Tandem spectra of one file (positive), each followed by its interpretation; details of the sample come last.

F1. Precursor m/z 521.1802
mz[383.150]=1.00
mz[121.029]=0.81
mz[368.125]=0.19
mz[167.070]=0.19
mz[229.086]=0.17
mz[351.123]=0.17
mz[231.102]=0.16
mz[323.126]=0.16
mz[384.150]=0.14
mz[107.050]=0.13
Composition C29H29O9+; not identified further. Confidence 0.93. RT 4.2 min.
Peaks: 107.050 = C7H7O+ | 121.029 = C7H5O2+ | 167.070 = C9H11O3+ | 229.086 = C14H13O3+ | 231.102 = C14H15O3+ | 351.123 = C21H19O5+ | 383.150 = C22H23O6+

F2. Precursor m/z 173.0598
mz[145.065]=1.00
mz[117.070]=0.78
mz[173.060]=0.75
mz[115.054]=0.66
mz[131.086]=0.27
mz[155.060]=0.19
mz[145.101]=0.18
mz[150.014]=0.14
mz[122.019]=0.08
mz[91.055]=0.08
Composition C11H9O2+; not identified further. Confidence 1.00. RT 3.8 min.
Structure candidates for C11H8O2 [M+H]+, most likely first: Menadione, CC1=CC(=O)c2ccccc2C1=O 0.07 | 8-methylnaphthalene-1,2-dione, Cc1cccc2c1C(=O)C(=O)C=C2 0.05 | 6-methylnaphthalene-1,2-dione, Cc1ccc2c(c1)C=CC(=O)C2=O 0.03 | none of these 0.85
Peaks: 91.055 = C7H7+ (C4H2O2 lost) | 115.054 = C9H7+ (C2H2O2 lost) | 117.070 = C9H9+ (C2O2 lost) | 145.065 = C10H9O+ (CO lost) | 173.060 = C11H9O2+ precursor

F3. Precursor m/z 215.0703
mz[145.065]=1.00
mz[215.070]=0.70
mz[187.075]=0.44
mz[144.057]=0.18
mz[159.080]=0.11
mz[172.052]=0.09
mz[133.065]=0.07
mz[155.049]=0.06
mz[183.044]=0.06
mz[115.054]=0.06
Composition C13H11O3+; not identified further. Confidence 1.00. RT 4.0 min.
Peaks: 115.054 = C9H7+ | 133.065 = C9H9O+ (C4H2O2 lost) | 144.057 = C10H8O+• | 145.065 = C10H9O+ (C3H2O2 lost) | 155.049 = C11H7O+ (C2H4O2 lost) | 159.080 = C11H11O+ (C2O2 lost) | 183.044 = C12H7O2+ (CH4O lost) | 187.075 = C12H11O2+ (CO lost) | 215.070 = C13H11O3+ precursor

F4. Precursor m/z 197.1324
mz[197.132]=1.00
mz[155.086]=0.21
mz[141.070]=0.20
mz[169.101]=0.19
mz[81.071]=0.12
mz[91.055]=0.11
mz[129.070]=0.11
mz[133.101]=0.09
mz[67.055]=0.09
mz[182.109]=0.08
Composition C15H17+; not identified further. Confidence 0.99. RT 4.9 min.
Peaks: 67.055 = C5H7+ | 81.071 = C6H9+ | 91.055 = C7H7+ | 129.070 = C10H9+ (C5H8 lost) | 133.101 = C10H13+ (C5H4 lost) | 141.070 = C11H9+ (C4H8 lost) | 155.086 = C12H11+ (C3H6 lost) | 169.101 = C13H13+ (C2H4 lost) | 182.109 = C14H14+• | 197.132 = C15H17+ precursor

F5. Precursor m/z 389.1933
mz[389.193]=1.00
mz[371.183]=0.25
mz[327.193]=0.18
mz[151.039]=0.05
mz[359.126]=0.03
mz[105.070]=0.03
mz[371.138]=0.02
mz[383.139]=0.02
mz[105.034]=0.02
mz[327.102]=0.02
Composition C20H30NaO6+; not identified further. Confidence 0.92. RT 4.3 min.
Peaks: 105.034 = C7H5O+ | 105.070 = C8H9+ | 151.039 = C8H7O3+ | 327.193 = C19H28NaO3+ (CH2O3 lost) | 371.183 = C20H28NaO5+ (H2O lost) | 389.193 = C20H30NaO6+ precursor

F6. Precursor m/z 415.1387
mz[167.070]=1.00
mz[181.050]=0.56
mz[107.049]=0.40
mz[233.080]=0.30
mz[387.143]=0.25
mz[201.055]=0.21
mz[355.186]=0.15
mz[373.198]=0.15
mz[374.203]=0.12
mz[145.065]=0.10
Composition C22H23O8+; not identified further. Confidence 0.99. RT 4.4 min.
Structure candidates, most likely first: COc1cc(C=C(C=O)C(C=O)=Cc2cc(OC)c(O)c(OC)c2)cc(OC)c1O as [M+H]+ 0.19 | C=C(C(=O)c1cc(OC)c(O)c(OC)c1)C(CO)C(=O)c1cc(OC)c(O)c(OC)c1 as [M+H-H2O]+ 0.07 | COc1cc(C2OC(=O)C3C(c4cc(OC)c(O)c(OC)c4)OCC23)cc(OC)c1O as [M+H-H2O]+ (in silico) 0.04 | none of these 0.70
Peaks: 107.049 = C7H7O+ | 145.065 = C10H9O+ | 167.070 = C9H11O3+ | 181.050 = C9H9O4+ | 201.055 = C12H9O3+

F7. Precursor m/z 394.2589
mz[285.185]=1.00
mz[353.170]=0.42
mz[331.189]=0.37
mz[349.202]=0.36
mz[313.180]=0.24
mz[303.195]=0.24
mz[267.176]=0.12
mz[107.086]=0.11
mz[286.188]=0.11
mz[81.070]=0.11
Ion C22H36NO5+, likely [M+NH4]+ of C22H32O5; structure open. Confidence 0.96. RT 4.9 min.
Structure candidates for C22H32O5 [M+NH4]+, most likely first: CCOC1C=C(CCC2(C)C(C)CCC3(C)C(C(=O)O)=CCCC32)C(=O)O1 0.07 | CCOC1OC(=O)C2=C1C1(C)CCC3C(C)(C(=O)O)CCCC3(C)C1CC2 (in silico) 0.04 | CCOC12CC3C(CCC4C(C)(C(=O)O)CCCC34C)C(C)C1=CC(=O)O2 (in silico) 0.03 | none of these 0.86
Peaks: 81.070 = C6H9+ | 107.086 = C8H11+ | 267.176 = C19H23O+ | 285.185 = C19H25O2+ | 313.180 = C20H25O3+ (C2H11NO2 lost) | 349.202 = C20H29O5+ (C2H7N lost)

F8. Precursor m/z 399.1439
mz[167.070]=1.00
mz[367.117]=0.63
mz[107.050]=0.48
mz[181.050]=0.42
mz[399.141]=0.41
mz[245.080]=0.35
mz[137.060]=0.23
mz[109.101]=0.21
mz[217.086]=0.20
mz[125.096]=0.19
Composition C22H23O7+; not identified further. Confidence 0.99. RT 4.1 min.
Structure candidates, most likely first: COc1cc(C=C2C(=O)OCC2Cc2cc(OC)c(O)c(OC)c2)cc(OC)c1O as [M+H-H2O]+ (in silico) 0.08 | Ciwujiatone, COc1cc(C(=O)C2COC(c3cc(OC)c(O)c(OC)c3)C2CO)cc(OC)c1O as [M+H-2H2O]+ 0.07 | none of these 0.85
Peaks: 107.050 = C7H7O+ | 109.101 = C8H13+ | 125.096 = C8H13O+ | 137.060 = C8H9O2+ | 167.070 = C9H11O3+ | 181.050 = C9H9O4+ | 217.086 = C13H13O3+ | 367.117 = C21H19O6+ (CH4O lost) | 399.141 = C22H23O7+ precursor

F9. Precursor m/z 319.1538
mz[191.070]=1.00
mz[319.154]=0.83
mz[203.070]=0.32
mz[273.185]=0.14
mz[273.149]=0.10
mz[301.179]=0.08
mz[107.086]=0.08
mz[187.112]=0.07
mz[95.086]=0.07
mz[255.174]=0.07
Ion C18H23O5+, likely [M+H]+ of C18H22O5; structure open. Confidence 0.77. RT 4.8 min.
Peaks: 95.086 = C7H11+ | 107.086 = C8H11+ | 187.112 = C13H15O+ | 191.070 = C11H11O3+ | 203.070 = C12H11O3+ | 273.149 = C17H21O3+ (CH2O2 lost) | 319.154 = C18H23O5+ precursor

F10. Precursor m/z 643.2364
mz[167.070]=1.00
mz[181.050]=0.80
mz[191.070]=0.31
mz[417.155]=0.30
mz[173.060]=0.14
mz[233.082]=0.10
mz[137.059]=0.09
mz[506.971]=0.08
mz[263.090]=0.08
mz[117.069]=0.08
Ion C33H39O13+, likely [M+H]+ of C33H38O13; structure open. Likely class: Furanoid lignans. Confidence 0.90. RT 4.4 min.
Peaks: 117.069 = C9H9+ | 137.059 = C8H9O2+ | 167.070 = C9H11O3+ | 173.060 = C11H9O2+ | 181.050 = C9H9O4+ | 191.070 = C11H11O3+ | 233.082 = C13H13O4+ | 417.155 = C22H25O8+

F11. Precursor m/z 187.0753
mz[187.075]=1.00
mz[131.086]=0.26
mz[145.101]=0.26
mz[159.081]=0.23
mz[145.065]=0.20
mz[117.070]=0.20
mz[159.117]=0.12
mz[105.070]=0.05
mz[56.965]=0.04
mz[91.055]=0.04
Composition C12H11O2+; not identified further. Confidence 1.00. RT 4.7 min.
Peaks: 91.055 = C7H7+ (C5H4O2 lost) | 105.070 = C8H9+ (C4H2O2 lost) | 117.070 = C9H9+ (C3H2O2 lost) | 131.086 = C10H11+ (C2O2 lost) | 145.065 = C10H9O+ (C2H2O lost) | 159.081 = C11H11O+ (CO lost) | 187.075 = C12H11O2+ precursor

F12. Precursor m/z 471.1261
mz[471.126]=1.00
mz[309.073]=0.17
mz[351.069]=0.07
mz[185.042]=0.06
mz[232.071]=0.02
Ion C22H24NaO10+, likely [M+Na]+ of C22H24O10; structure open. Likely class: Flavonoids. Confidence 0.99. RT 3.9 min.
Structure candidates for C22H24O10 [M+Na]+, most likely first: Sakuranin, COc1cc2c(c(OC3OC(CO)C(O)C(O)C3O)c1)C(=O)CC(c1ccc(O)cc1)O2 0.30 | COc1cc(OC2OC(CO)C(O)C(O)C2O)cc(O)c1C(=O)C=Cc1ccc(O)cc1 0.04 | Puddumin A, COc1cc(OC2OC(CO)C(O)C(O)C2O)cc2c1C(=O)CC(c1ccc(O)cc1)O2 0.04 | COc1cc(O)c(C(=O)C=Cc2ccc(O)cc2)c(OC2OC(CO)C(O)C(O)C2O)c1 0.04 | none of these 0.58
Peaks: 185.042 = C6H10NaO5+ | 309.073 = C16H14NaO5+ | 351.069 = C14H16NaO9+ | 471.126 = C22H24NaO10+ precursor

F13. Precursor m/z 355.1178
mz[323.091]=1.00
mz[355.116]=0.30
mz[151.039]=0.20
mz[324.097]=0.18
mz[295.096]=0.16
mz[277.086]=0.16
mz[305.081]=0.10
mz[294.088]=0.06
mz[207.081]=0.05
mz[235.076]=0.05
Composition C20H19O6+; not identified further. Confidence 0.98. RT 3.8 min.
Peaks: 151.039 = C8H7O3+ | 207.081 = C15H11O+ | 235.076 = C16H11O2+ | 277.086 = C18H13O3+ (C2H6O3 lost) | 305.081 = C19H13O4+ (CH6O2 lost) | 323.091 = C19H15O5+ (CH4O lost) | 355.116 = C20H19O6+ precursor

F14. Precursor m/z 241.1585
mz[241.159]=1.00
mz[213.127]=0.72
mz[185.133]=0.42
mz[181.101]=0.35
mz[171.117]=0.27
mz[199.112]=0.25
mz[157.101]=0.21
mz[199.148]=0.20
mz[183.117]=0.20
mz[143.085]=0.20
Composition C17H21O+; not identified further. Confidence 1.00. RT 4.7 min.
Peaks: 143.085 = C11H11+ (C6H10O lost) | 157.101 = C12H13+ (C5H8O lost) | 171.117 = C13H15+ (C4H6O lost) | 181.101 = C14H13+ (C3H8O lost) | 183.117 = C14H15+ (C3H6O lost) | 185.133 = C14H17+ (C3H4O lost) | 199.112 = C14H15O+ (C3H6 lost) | 199.148 = C15H19+ (C2H2O lost) | 213.127 = C15H17O+ (C2H4 lost) | 241.159 = C17H21O+ precursor

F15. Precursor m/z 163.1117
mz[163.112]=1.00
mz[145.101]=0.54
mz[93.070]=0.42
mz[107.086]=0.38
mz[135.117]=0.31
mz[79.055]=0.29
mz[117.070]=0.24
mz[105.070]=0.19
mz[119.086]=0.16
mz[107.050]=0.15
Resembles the [M+H-2H2O]+ spectrum of Dihydrojasmonic Acid (CCCCCC1C(=O)CCC1CC(=O)O, m/z 177.1274); the precursor differs by -CH2. Ion formula C11H15O+. Treat the relationship as a lead only. RT 3.9 min.
Peaks: 79.055 = C6H7+ (C5H8O lost) | 93.070 = C7H9+ (C4H6O lost) | 105.070 = C8H9+ (C3H6O lost) | 107.050 = C7H7O+ (C4H8 lost) | 107.086 = C8H11+ (C3H4O lost) | 117.070 = C9H9+ (C2H6O lost) | 119.086 = C9H11+ (C2H4O lost) | 135.117 = C10H15+ (CO lost) | 145.101 = C11H13+ (H2O lost) | 163.112 = C11H15O+ precursor

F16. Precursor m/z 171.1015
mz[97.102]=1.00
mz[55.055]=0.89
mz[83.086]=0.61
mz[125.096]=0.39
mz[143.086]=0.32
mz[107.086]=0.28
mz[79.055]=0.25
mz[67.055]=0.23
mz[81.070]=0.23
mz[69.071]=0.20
Composition C9H15O3+; not identified further. Likely class: Lactones. Confidence 1.00. RT 4.4 min.
Peaks: 55.055 = C4H7+ | 67.055 = C5H7+ | 69.071 = C5H9+ | 79.055 = C6H7+ (C3H8O3 lost) | 81.070 = C6H9+ (C3H6O3 lost) | 83.086 = C6H11+ (C3H4O3 lost) | 97.102 = C7H13+ (C2H2O3 lost) | 107.086 = C8H11+ (CH2O2 + H2O lost) | 125.096 = C8H13O+ (CH2O2 lost)

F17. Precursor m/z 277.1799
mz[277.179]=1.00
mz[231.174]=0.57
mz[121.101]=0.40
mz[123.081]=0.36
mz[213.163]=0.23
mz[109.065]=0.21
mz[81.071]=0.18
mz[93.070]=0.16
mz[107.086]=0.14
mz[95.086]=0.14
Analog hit: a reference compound | C=C1CCC2C(C)(C(=O)O)CCCC2(C)C1CCC(=CCO)CO | [M+H-H2O]+ | delta -42.0470 | -C3H6. Ion formula C17H25O3+. The formula is firmer than the structure. RT 4.1 min.
Peaks: 81.071 = C6H9+ | 93.070 = C7H9+ | 95.086 = C7H11+ | 107.086 = C8H11+ | 109.065 = C7H9O+ | 121.101 = C9H13+ | 123.081 = C8H11O+ | 231.174 = C16H23O+ (CH2O2 lost) | 277.179 = C17H25O3+ precursor

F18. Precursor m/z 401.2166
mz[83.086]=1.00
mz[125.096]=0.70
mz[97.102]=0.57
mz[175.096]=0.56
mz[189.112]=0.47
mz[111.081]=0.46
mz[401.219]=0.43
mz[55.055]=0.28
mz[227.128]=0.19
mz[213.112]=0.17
Best ion formula, uncertain: C20H33O8+. Confidence 0.70. RT 4.3 min.
Peaks: 55.055 = C4H7+ | 83.086 = C6H11+ | 97.102 = C7H13+ | 111.081 = C7H11O+ | 125.096 = C8H13O+ | 175.096 = C8H15O4+ | 189.112 = C9H17O4+ | 213.112 = C11H17O4+ | 227.128 = C12H19O4+ | 401.219 = C20H33O8+ precursor

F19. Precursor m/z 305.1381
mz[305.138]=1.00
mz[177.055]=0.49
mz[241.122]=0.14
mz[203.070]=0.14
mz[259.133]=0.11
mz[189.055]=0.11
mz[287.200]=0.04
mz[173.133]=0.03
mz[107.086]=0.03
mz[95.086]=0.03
Composition C17H21O5+; not identified further. Confidence 0.99. RT 4.5 min.
Peaks: 95.086 = C7H11+ | 107.086 = C8H11+ | 173.133 = C13H17+ | 177.055 = C10H9O3+ | 189.055 = C11H9O3+ | 203.070 = C12H11O3+ | 241.122 = C16H17O2+ (CH2O2 + H2O lost) | 259.133 = C16H19O3+ (CH2O2 lost) | 305.138 = C17H21O5+ precursor

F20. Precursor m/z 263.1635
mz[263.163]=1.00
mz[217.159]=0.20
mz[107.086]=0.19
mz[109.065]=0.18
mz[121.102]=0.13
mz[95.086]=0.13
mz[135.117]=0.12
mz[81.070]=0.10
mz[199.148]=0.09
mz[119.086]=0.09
Level 3: related to the [M+H-H2O]+ ion of a known compound, C=C1CCC2C(C)(C(=O)O)CCCC2(C)C1CCC(=CCO)CO, with -C4H8 (-56.0626 Da). That gives C16H23O3+. The link is tentative. RT 4.5 min.
Peaks: 81.070 = C6H9+ | 95.086 = C7H11+ | 107.086 = C8H11+ | 109.065 = C7H9O+ | 119.086 = C9H11+ | 121.102 = C9H13+ | 135.117 = C10H15+ | 199.148 = C15H19+ (CH2O2 + H2O lost) | 217.159 = C15H21O+ (CH2O2 lost) | 263.163 = C16H23O3+ precursor

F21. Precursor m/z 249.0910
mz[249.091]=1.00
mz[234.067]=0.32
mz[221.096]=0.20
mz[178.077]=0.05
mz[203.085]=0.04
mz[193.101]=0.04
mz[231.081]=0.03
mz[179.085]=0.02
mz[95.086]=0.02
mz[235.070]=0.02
Composition C17H13O2+; not identified further. Confidence 0.99. RT 4.8 min.
Peaks: 178.077 = C14H10+• | 179.085 = C14H11+ (C3H2O2 lost) | 193.101 = C15H13+ (C2O2 lost) | 203.085 = C16H11+ (CH2O2 lost) | 221.096 = C16H13O+ (CO lost) | 231.081 = C17H11O+ (H2O lost) | 234.067 = C16H10O2+• | 249.091 = C17H13O2+ precursor

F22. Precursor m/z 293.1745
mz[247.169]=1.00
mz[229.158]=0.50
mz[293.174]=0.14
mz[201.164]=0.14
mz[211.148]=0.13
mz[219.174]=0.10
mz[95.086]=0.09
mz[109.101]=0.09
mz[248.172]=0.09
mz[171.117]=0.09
Level 3: related to the [M+H]+ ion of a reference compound, CC(C(=O)O)=C1CCC2(C)CCC(O)C(C)C2C1=O, with +C2H2 (+26.0157 Da). Likely C17H24O4, observed as [M+H]+. Most simply C2H2 more (two carbons and a double bond), position undetermined. The link is tentative. RT 4.0 min.
Peaks: 95.086 = C7H11+ | 109.101 = C8H13+ | 171.117 = C13H15+ | 201.164 = C15H21+ (C2H4O4 lost) | 211.148 = C16H19+ (CH6O4 lost) | 219.174 = C15H23O+ (C2H2O3 lost) | 229.158 = C16H21O+ (CH2O2 + H2O lost) | 247.169 = C16H23O2+ (CH2O2 lost) | 293.174 = C17H25O4+ precursor

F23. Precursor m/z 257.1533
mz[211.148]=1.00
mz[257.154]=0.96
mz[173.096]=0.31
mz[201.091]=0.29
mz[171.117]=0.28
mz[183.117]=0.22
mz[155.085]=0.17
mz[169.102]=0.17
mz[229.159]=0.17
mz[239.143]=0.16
Composition C17H21O2+; not identified further. Confidence 0.99. RT 4.0 min.
Peaks: 155.085 = C12H11+ | 169.102 = C13H13+ (C4H8O2 lost) | 171.117 = C13H15+ (C4H6O2 lost) | 173.096 = C12H13O+ (C5H8O lost) | 183.117 = C14H15+ (C3H6O2 lost) | 201.091 = C13H13O2+ (C4H8 lost) | 211.148 = C16H19+ (CH2O2 lost) | 229.159 = C16H21O+ (CO lost) | 239.143 = C17H19O+ (H2O lost) | 257.154 = C17H21O2+ precursor

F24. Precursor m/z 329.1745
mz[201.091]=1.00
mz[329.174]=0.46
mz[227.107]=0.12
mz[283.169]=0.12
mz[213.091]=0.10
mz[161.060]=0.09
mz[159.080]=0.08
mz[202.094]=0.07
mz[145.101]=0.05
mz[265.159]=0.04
Level 3: related to the [M+H]+ ion of 1,4a-dimethyl-9-oxo-7-propan-2-yl-3,4,10,10a-tetrahydro-2H-phenanthrene-1-carboxylic acid, CC(C)c1ccc2c(c1)C(=O)CC1C(C)(C(=O)O)CCCC21C, with +O -H2 (+13.9793 Da). Likely C20H24O4, observed as [M+H]+. Reads as CH2 oxidized to a carbonyl. The link is tentative. RT 4.0 min.
Peaks: 161.060 = C10H9O2+ | 201.091 = C13H13O2+ | 213.091 = C14H13O2+ | 227.107 = C15H15O2+ | 265.159 = C19H21O+ (CH2O2 + H2O lost) | 283.169 = C19H23O2+ (CH2O2 lost) | 329.174 = C20H25O4+ precursor

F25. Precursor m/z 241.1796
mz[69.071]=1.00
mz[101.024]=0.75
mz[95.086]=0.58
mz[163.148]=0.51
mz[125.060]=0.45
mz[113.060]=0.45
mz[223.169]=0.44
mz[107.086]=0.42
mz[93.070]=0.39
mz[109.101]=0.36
Composition C14H25O3+; not identified further. Confidence 0.99. RT 4.3 min.
Peaks: 69.071 = C5H9+ | 93.070 = C7H9+ | 95.086 = C7H11+ | 101.024 = C4H5O3+ | 107.086 = C8H11+ | 109.101 = C8H13+ | 113.060 = C6H9O2+ | 125.060 = C7H9O2+ | 163.148 = C12H19+ (C2H6O3 lost) | 223.169 = C14H23O2+ (H2O lost)

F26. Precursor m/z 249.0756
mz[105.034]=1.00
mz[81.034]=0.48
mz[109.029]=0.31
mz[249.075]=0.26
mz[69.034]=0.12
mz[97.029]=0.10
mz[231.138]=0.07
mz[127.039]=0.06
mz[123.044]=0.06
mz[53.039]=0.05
Composition C13H13O5+; not identified further. Confidence 1.00. RT 4.0 min.
Structure candidates, most likely first: vacciniin, O=C(OCC1OC(O)C(O)C(O)C1O)c1ccccc1 as [M+H-2H2O]+ 0.09 | O=C(OC1COC2C(O)C(O)OC12)c1ccccc1 as [M+H-H2O]+ 0.08 | O=C(OC1C(O)C2COC(O2)C1O)c1ccccc1 as [M+H-H2O]+ 0.07 | O=C(OC1COC2C(=O)COC12)c1ccccc1 as [M+H]+ 0.05 | none of these 0.71
Peaks: 53.039 = C4H5+ | 69.034 = C4H5O+ | 81.034 = C5H5O+ | 97.029 = C5H5O2+ | 105.034 = C7H5O+ | 109.029 = C6H5O2+ | 123.044 = C7H7O2+ | 127.039 = C6H7O3+ | 249.075 = C13H13O5+ precursor

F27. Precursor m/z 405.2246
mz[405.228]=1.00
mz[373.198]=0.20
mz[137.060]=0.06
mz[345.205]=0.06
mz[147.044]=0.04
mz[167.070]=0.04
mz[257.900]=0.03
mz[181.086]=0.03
Ion C21H34NaO6+, likely [M+Na]+ of C21H34O6; structure open. Confidence 0.95. RT 4.5 min.
Peaks: 137.060 = C8H9O2+ | 147.044 = C9H7O2+ | 167.070 = C9H11O3+ | 181.086 = C10H13O3+ | 345.205 = C19H30NaO4+ (C2H4O2 lost) | 373.198 = C20H30NaO5+ (CH4O lost) | 405.228 = C21H34NaO6+ precursor

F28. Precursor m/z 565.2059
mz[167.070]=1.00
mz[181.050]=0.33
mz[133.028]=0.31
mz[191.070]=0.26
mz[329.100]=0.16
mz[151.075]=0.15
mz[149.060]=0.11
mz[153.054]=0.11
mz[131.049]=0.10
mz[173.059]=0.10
Composition C31H33O10+; not identified further. Confidence 0.93. RT 4.2 min.
Peaks: 131.049 = C9H7O+ | 133.028 = C8H5O2+ | 149.060 = C9H9O2+ | 151.075 = C9H11O2+ | 153.054 = C8H9O3+ | 167.070 = C9H11O3+ | 173.059 = C11H9O2+ | 181.050 = C9H9O4+ | 191.070 = C11H11O3+

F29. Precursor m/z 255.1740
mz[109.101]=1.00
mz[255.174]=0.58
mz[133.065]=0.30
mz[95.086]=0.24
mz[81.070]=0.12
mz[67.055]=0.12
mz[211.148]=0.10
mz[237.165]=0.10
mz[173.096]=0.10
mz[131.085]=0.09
Composition C18H23O+; not identified further. Confidence 1.00. RT 4.4 min.
Peaks: 67.055 = C5H7+ | 81.070 = C6H9+ | 95.086 = C7H11+ | 109.101 = C8H13+ | 131.085 = C10H11+ | 133.065 = C9H9O+ | 173.096 = C12H13O+ (C6H10 lost) | 237.165 = C18H21+ (H2O lost) | 255.174 = C18H23O+ precursor

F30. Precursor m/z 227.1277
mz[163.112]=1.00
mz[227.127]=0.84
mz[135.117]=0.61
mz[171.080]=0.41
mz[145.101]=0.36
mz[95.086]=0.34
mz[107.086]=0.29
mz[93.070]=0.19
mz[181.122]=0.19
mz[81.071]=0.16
Ion C12H19O4+, likely [M+H]+ of C12H18O4; structure open. Confidence 0.87. RT 3.9 min.
Peaks: 81.071 = C6H9+ | 93.070 = C7H9+ | 95.086 = C7H11+ | 107.086 = C8H11+ | 135.117 = C10H15+ (C2H4O4 lost) | 145.101 = C11H13+ (CH6O4 lost) | 163.112 = C11H15O+ (CH2O2 + H2O lost) | 181.122 = C11H17O2+ (CH2O2 lost) | 227.127 = C12H19O4+ precursor

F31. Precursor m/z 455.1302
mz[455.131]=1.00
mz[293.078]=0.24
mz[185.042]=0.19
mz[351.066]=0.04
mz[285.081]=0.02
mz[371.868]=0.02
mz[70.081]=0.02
Ion C22H24NaO9+, likely [M+Na]+ of C22H24O9; structure open. Likely class: Flavonoids. Confidence 0.96. RT 4.1 min.
Peaks: 185.042 = C6H10NaO5+ | 293.078 = C16H14NaO4+ | 455.131 = C22H24NaO9+ precursor

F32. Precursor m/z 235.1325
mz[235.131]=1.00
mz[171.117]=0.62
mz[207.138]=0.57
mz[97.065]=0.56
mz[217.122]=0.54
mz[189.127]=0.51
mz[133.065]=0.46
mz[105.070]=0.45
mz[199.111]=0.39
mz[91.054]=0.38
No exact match. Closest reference: 12,15-dihydroxy-7-methyl-8-oxabicyclo[11.3.0]hexadeca-2,10-dien-9-one, CC1CCCC=CC2CC(O)CC2C(O)C=CC(=O)O1 ([M+H-H2O]+ 263.1642), shifted by -28.0313 (-C2H4). That gives C14H19O3+. The link is tentative. RT 4.4 min.
Peaks: 91.054 = C7H7+ | 105.070 = C8H9+ | 133.065 = C9H9O+ | 171.117 = C13H15+ (CH2O2 + H2O lost) | 189.127 = C13H17O+ (CH2O2 lost) | 199.111 = C14H15O+ (2 H2O lost) | 217.122 = C14H17O2+ (H2O lost) | 235.131 = C14H19O3+ precursor

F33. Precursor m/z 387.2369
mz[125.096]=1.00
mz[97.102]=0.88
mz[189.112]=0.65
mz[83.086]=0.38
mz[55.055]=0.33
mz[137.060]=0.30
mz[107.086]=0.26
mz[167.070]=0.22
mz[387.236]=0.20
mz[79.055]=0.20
Composition C20H35O7+; not identified further. Confidence 0.94. RT 4.4 min.
Peaks: 55.055 = C4H7+ | 79.055 = C6H7+ | 83.086 = C6H11+ | 97.102 = C7H13+ | 107.086 = C8H11+ | 125.096 = C8H13O+ | 137.060 = C8H9O2+ | 167.070 = C9H11O3+ | 189.112 = C9H17O4+ | 387.236 = C20H35O7+ precursor

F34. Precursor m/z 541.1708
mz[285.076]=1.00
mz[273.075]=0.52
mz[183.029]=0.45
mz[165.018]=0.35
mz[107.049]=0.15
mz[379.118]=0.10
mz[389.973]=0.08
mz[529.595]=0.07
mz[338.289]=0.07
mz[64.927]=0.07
Ion C28H29O11+, likely [M+H]+ of C28H28O11; structure open. Likely class: Flavonoids. Confidence 0.98. RT 4.2 min.
Peaks: 107.049 = C7H7O+ | 165.018 = C8H5O4+ | 183.029 = C8H7O5+ | 273.075 = C15H13O5+ | 285.076 = C16H13O5+ | 379.118 = C22H19O6+

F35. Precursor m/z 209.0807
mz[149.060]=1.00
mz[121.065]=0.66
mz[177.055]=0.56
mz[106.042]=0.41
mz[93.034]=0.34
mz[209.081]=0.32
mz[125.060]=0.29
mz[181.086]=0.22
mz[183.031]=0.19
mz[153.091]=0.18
Composition C11H13O4+; not identified further. Confidence 1.00. RT 4.1 min.
Peaks: 93.034 = C6H5O+ | 106.042 = C7H6O+• | 121.065 = C8H9O+ (C3H4O3 lost) | 125.060 = C7H9O2+ (C4H4O2 lost) | 149.060 = C9H9O2+ (C2H4O2 lost) | 153.091 = C9H13O2+ (C2O2 lost) | 177.055 = C10H9O3+ (CH4O lost) | 181.086 = C10H13O3+ (CO lost) | 209.081 = C11H13O4+ precursor

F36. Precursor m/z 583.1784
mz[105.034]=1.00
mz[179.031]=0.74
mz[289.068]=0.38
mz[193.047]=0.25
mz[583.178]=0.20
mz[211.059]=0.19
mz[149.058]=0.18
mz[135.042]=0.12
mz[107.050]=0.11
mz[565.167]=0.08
Composition C28H32NaO12+; not identified further. Likely class: Organooxygen compounds. Confidence 0.97. RT 4.3 min.
Peaks: 105.034 = C7H5O+ | 107.050 = C7H7O+ | 135.042 = C6H8NaO2+ | 149.058 = C7H10NaO2+ | 179.031 = C7H8NaO4+ | 193.047 = C8H10NaO4+ | 211.059 = C8H12NaO5+ | 289.068 = C13H14NaO6+ | 583.178 = C28H32NaO12+ precursor

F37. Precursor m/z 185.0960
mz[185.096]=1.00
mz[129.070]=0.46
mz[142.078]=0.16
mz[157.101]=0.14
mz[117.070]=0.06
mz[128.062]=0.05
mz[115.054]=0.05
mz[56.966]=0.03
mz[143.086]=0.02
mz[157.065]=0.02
Composition C13H13O+; not identified further. Confidence 1.00. RT 4.6 min.
Peaks: 115.054 = C9H7+ (C4H6O lost) | 117.070 = C9H9+ (C4H4O lost) | 128.062 = C10H8+• | 129.070 = C10H9+ (C3H4O lost) | 142.078 = C11H10+• | 143.086 = C11H11+ (C2H2O lost) | 157.065 = C11H9O+ (C2H4 lost) | 157.101 = C12H13+ (CO lost) | 185.096 = C13H13O+ precursor

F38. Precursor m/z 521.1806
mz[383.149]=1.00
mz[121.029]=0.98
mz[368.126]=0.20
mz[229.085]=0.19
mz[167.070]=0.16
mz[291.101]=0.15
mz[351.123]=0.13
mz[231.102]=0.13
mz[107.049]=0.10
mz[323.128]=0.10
Composition C29H29O9+; not identified further. Confidence 0.93. RT 4.7 min.
Peaks: 107.049 = C7H7O+ | 121.029 = C7H5O2+ | 167.070 = C9H11O3+ | 229.085 = C14H13O3+ | 231.102 = C14H15O3+ | 323.128 = C20H19O4+ | 351.123 = C21H19O5+ | 368.126 = C21H20O6+• | 383.149 = C22H23O6+

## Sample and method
MS platform: Q Exactive
Sample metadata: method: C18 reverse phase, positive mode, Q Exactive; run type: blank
Title: ONR Primary - Stool and Plasma
MassIVE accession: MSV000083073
